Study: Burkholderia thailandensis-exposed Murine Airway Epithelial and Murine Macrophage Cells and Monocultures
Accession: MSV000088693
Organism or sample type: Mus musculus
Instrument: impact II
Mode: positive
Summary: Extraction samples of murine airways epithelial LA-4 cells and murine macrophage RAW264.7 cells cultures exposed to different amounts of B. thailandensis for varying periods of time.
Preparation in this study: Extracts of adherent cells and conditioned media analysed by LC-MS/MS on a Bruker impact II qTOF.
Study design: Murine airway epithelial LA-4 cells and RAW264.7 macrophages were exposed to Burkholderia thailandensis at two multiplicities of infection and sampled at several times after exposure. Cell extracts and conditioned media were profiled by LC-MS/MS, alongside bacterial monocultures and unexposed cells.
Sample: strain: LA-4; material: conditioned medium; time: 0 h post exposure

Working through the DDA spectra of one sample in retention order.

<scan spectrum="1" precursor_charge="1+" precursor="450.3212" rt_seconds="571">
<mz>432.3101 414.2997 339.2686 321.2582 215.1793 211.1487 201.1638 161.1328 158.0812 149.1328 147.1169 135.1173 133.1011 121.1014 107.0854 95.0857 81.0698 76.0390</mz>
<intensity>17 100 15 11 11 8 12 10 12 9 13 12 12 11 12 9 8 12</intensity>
<ann>"C26H42NO4+ (loss of H2O)" "C26H40NO3+ (loss of 2 H2O)" "C24H35O+" "C24H33+" "C16H23+" "C16H19+" "C15H21+" "C12H17+" "C7H12NO3+" "C11H17+" "C11H15+" "C10H15+" "C10H13+" "C9H13+" "C8H11+" "C7H11+" "C6H9+" "C2H6NO2+"</ann>
</scan>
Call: [M+H]+ of C26H43NO5. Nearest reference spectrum Glycoursodeoxycholic acid, CC(CCC(=O)NCC(=O)O)C1CCC2C3C(O)CC4CC(O)CCC4(C)C3CCC12C; the fit is partial, so an isomer is as likely. Could also be glycodeoxycholic acid (CC(CCC(=O)NCC(=O)O)C1CCC2C3CCC4CC(O)CCC4(C)C3CC(O)C12C).

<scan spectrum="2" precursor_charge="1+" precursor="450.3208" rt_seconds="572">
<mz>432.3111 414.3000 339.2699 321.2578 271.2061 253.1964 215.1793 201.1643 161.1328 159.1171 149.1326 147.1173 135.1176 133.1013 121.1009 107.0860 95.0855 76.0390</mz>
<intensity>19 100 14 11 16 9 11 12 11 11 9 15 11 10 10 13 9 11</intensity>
<ann>"C26H42NO4+ (loss of H2O)" "C26H40NO3+ (loss of 2 H2O)" "" "C24H33+" "" "" "C16H23+" "C15H21+" "C12H17+" "C12H15+" "C11H17+" "C11H15+" "C10H15+" "C10H13+" "C9H13+" "C8H11+" "C7H11+" "C2H6NO2+"</ann>
</scan>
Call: C26H43NO5, [M+H]+: Glycoursodeoxycholic acid or an isomer (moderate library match). CC(CCC(=O)NCC(=O)O)C1CCC2C3C(O)CC4CC(O)CCC4(C)C3CCC12C Ambiguous: glycodeoxycholic acid (CC(CCC(=O)NCC(=O)O)C1CCC2C3CCC4CC(O)CCC4(C)C3CC(O)C12C) fits too.

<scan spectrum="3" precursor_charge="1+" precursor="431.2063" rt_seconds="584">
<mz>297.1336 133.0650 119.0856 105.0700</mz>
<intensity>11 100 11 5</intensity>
<ann>"C15H21O6+" "C9H9O+" "C9H11+" "C8H9+"</ann>
</scan>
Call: Tentative composition C24H31O7+.
